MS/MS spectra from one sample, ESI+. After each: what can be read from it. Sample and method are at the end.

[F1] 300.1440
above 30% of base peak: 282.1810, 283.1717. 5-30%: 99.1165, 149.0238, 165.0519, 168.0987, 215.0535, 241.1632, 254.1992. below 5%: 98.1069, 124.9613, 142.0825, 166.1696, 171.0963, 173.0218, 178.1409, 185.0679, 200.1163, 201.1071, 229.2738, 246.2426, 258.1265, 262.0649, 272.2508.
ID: Unknown. Eluted at 194 s.

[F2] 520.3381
above 30% of base peak: 104.1068 [C5H14NO+], 184.0731 [C5H15NO4P+]. 5-30%: 502.3293 [C26H49NO6P+ (H2O lost)], 520.3395 [C26H51NO7P+ (precursor)]. below 5%: 258.1098, 337.2737.
ID: Lipid: LPC 18:2 (C26H50NO7P, [M+H]+). Double-bond position and branching are not determined. Eluted at 414 s.

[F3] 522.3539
above 30% of base peak: 104.1068 [C5H14NO+], 184.0732 [C5H15NO4P+]. 5-30%: 504.3450 [C26H51NO6P+ (H2O lost)], 522.3554 [C26H53NO7P+ (precursor)]. below 5%: 258.1099, 339.2895.
ID: Fragments are those of a lysophosphatidylcholine. Mass fits LPC 18:1, C26H52NO7P, as [M+H]+. Double-bond position and branching are not determined. Eluted at 473 s.

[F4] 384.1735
above 30% of base peak: 253.0794 [C15H13N2S+], 384.1739 [C21H26N3O2S+ (precursor)]. 5-30%: 158.1175 [C8H16NO2+], 279.0950 [C17H15N2S+].
ID: Best structure, with high confidence: Quetiapine, OCCOCCN1CCN(C2=Nc3ccccc3Sc3ccccc32)CC1 (C21H25N3O2S, [M+H]+). Class: Benzothiazepines. Estimated probability 0.93. Eluted at 234 s.
Ranked candidates for C21H25N3O2S [M+H]+: 0.93 Quetiapine, OCCOCCN1CCN(C2=Nc3ccccc3Sc3ccccc32)CC1; 0.07 other

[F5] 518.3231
above 30% of base peak: 104.1068 [C5H14NO+], 184.0732 [C5H15NO4P+]. 5-30%: 500.3138 [C26H47NO6P+ (H2O lost)], 518.3242 [C26H49NO7P+ (precursor)]. below 5%: 258.1100.
ID: Level 3: LPC 18:3 | C26H48NO7P | [M+H]+. Eluted at 372 s.

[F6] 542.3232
above 30% of base peak: 104.1068 [C5H14NO+], 184.0732 [C5H15NO4P+]. 5-30%: 524.3135 [C28H47NO6P+ (H2O lost)], 542.3243 [C28H49NO7P+ (precursor)]. below 5%: 124.9998, 258.1102.
ID: lysophosphatidylcholine; LPC 20:5; C28H48NO7P; [M+H]+. Double-bond position and branching are not determined. Eluted at 363 s.

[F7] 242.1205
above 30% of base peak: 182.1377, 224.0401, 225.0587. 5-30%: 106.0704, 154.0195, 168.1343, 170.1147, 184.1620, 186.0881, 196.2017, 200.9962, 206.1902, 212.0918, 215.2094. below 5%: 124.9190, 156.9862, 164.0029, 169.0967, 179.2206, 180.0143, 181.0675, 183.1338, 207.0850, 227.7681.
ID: No confident match or formula. Eluted at 237 s.

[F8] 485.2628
above 30% of base peak: 485.2634 [C23H43NaO7P+ (precursor)]. 5-30%: 146.9817 [C2H5NaO4P+], 339.2891 [C21H39O3+]. below 5%: 176.9919, 361.2706 [C21H38NaO3+], 441.2371 [C21H39NaO6P+ (C2H4O lost)].
ID: Ion C23H43NaO7P+, likely [M+Na]+ of C23H43O7P; structure open. Class: Glycerophospholipids. Estimated probability 0.95. Eluted at 469 s.
Ranked candidates for C23H43O7P [M+Na]+: 0.17 CCCCCCCCC=CCCCCCCCC(=O)OCC(O)COP1(=O)OCCO1 (in silico); 0.03 C=COP(=O)(O)OCC(O)COC(=O)CCCCCCCC=CCCCCCCCC (in silico); 0.80 other

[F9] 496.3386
above 30% of base peak: 104.1068 [C5H14NO+], 184.0732 [C5H15NO4P+]. 5-30%: 478.3294 [C24H49NO6P+ (H2O lost)], 496.3398 [C24H51NO7P+ (precursor)]. below 5%: 258.1100, 313.2736.
ID: Level 3: LPC 16:0 | C24H50NO7P | [M+H]+. Branching and the place of the chain on the backbone are not determined. Eluted at 469 s.

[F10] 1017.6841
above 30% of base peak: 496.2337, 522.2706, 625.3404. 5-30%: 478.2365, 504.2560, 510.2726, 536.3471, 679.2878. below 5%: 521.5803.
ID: No confident match or formula. Eluted at 453 s.

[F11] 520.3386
above 30% of base peak: 104.1068 [C5H14NO+], 184.0732 [C5H15NO4P+], 520.3393 [C26H51NO7P+ (precursor)]. 5-30%: 461.2542, 502.3294 [C26H49NO6P+ (H2O lost)]. below 5%: 258.1102, 337.2741, 460.2520.
ID: Fragments are those of a lysophosphatidylcholine. Mass fits LPC 18:2, C26H50NO7P, as [M+H]+. Eluted at 446 s.

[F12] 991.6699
above 30% of base peak: 104.1067 [C5H14NO+], 184.0731 [C5H15NO4P+], 496.3395. 5-30%: 478.3291. below 5%: 124.9997, 258.1100, 313.2735.
ID: The ion is C48H101N2O14P2+. Class: Glycerophospholipids. Estimated probability 0.99. Eluted at 460 s.

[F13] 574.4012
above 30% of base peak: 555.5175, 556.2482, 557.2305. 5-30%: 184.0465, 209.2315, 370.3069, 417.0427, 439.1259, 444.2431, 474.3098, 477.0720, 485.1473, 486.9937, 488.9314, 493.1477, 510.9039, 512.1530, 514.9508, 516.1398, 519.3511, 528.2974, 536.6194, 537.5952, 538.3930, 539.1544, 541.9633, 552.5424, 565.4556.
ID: No annotation. Eluted at 329 s.

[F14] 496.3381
above 30% of base peak: 104.1068 [C5H14NO+], 184.0732 [C5H15NO4P+]. 5-30%: 478.3295 [C24H49NO6P+ (H2O lost)], 496.3398 [C24H51NO7P+ (precursor)]. below 5%: 258.1103, 313.2736.
ID: Fragments are those of a lysophosphatidylcholine. Mass fits LPC 16:0, C24H50NO7P, as [M+H]+. The spectrum gives chain length, not branching or attachment site. Eluted at 459 s.

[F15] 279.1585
above 30% of base peak: 149.0232 [C8H5O3+]. below 5%: 260.8629.
ID: Ion C16H23O4+, likely [M+H]+ of C16H22O4; structure open. Class: Benzene and substituted derivatives. Estimated probability 0.95. Eluted at 291 s.
Ranked candidates for C16H22O4 [M+H]+: 0.30 Dibutyl phthalate, CCCCOC(=O)c1ccccc1C(=O)OCCCC; 0.06 Diisobutyl phthalate, CC(C)COC(=O)c1ccccc1C(=O)OCC(C)C; 0.05 Octyl hydrogen phthalate, CCCCCCCCOC(=O)c1ccccc1C(=O)O; 0.59 other

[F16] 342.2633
above 30% of base peak: 342.2636 [C19H36NO4+ (precursor)]. 5-30%: 262.8880, 283.1900 [C16H27O4+ (C3H9N lost)], 300.8851. below 5%: 97.1009 [C7H13+], 111.1163, 144.1020 [C7H14NO2+], 163.1479 [C12H19+], 181.1589 [C12H21O+], 199.1684 [C12H23O2+], 318.8953.
ID: The ion is C19H36NO4+. Class: Fatty Acyls. Estimated probability 0.94. Eluted at 241 s.

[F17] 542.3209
above 30% of base peak: 104.1069 [C5H14NO+], 483.2481 [C23H41NaO7P+ (C3H9N lost)]. 5-30%: 146.9819 [C2H5NaO4P+], 542.3220 [C26H50NNaO7P+ (precursor)]. below 5%: 337.2743.
ID: Ion C26H50NNaO7P+, likely [M+Na]+ of C26H50NO7P; structure open. Class: Glycerophospholipids. Estimated probability 0.99. Eluted at 407 s.

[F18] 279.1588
above 30% of base peak: 149.0232 [C8H5O3+]. 5-30%: 180.8941, 198.8960, 260.8485. below 5%: 116.0714, 121.1013, 123.1166, 137.0954 [C9H13O+].
ID: Ion C16H23O4+, likely [M+H]+ of C16H22O4; structure open. Class: Benzene and substituted derivatives. Estimated probability 0.95. Eluted at 133 s.
Ranked candidates for C16H22O4 [M+H]+: 0.29 Dibutyl phthalate, CCCCOC(=O)c1ccccc1C(=O)OCCCC; 0.05 Diisobutyl phthalate, CC(C)COC(=O)c1ccccc1C(=O)OCC(C)C; 0.03 Octyl hydrogen phthalate, CCCCCCCCOC(=O)c1ccccc1C(=O)O; 0.63 other

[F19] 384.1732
above 30% of base peak: 253.0793 [C15H13N2S+], 384.1738 [C21H26N3O2S+ (precursor)]. 5-30%: 158.1176 [C8H16NO2+], 279.0950 [C17H15N2S+].
ID: Best structure, with high confidence: Quetiapine, OCCOCCN1CCN(C2=Nc3ccccc3Sc3ccccc32)CC1 (C21H25N3O2S, [M+H]+). Class: Benzothiazepines. Estimated probability 0.93. Eluted at 226 s.
Ranked candidates for C21H25N3O2S [M+H]+: 0.93 Quetiapine, OCCOCCN1CCN(C2=Nc3ccccc3Sc3ccccc32)CC1; 0.07 other

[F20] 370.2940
above 30% of base peak: 121.0646 [C8H9O+], 165.0909 [C10H13O2+], 227.1276 [C12H19O4+]. 5-30%: 124.0865, 132.1019, 133.0859, 139.0762, 161.1326 [C12H17+], 209.1186. below 5%: 109.1019 [C8H13+], 115.0757, 133.1039, 147.0806, 147.1172 [C11H15+], 164.1098, 183.1007, 257.0214, 265.9098, 282.9939.
ID: The ion is C21H40NO4+. Class: Phenol ethers. Estimated probability 1.00. Eluted at 431 s.

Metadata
Instrument: LTQ Velos ETD
Run details: method: LC-MS/MS lipidomics positive mode; run type: pooled QC
Data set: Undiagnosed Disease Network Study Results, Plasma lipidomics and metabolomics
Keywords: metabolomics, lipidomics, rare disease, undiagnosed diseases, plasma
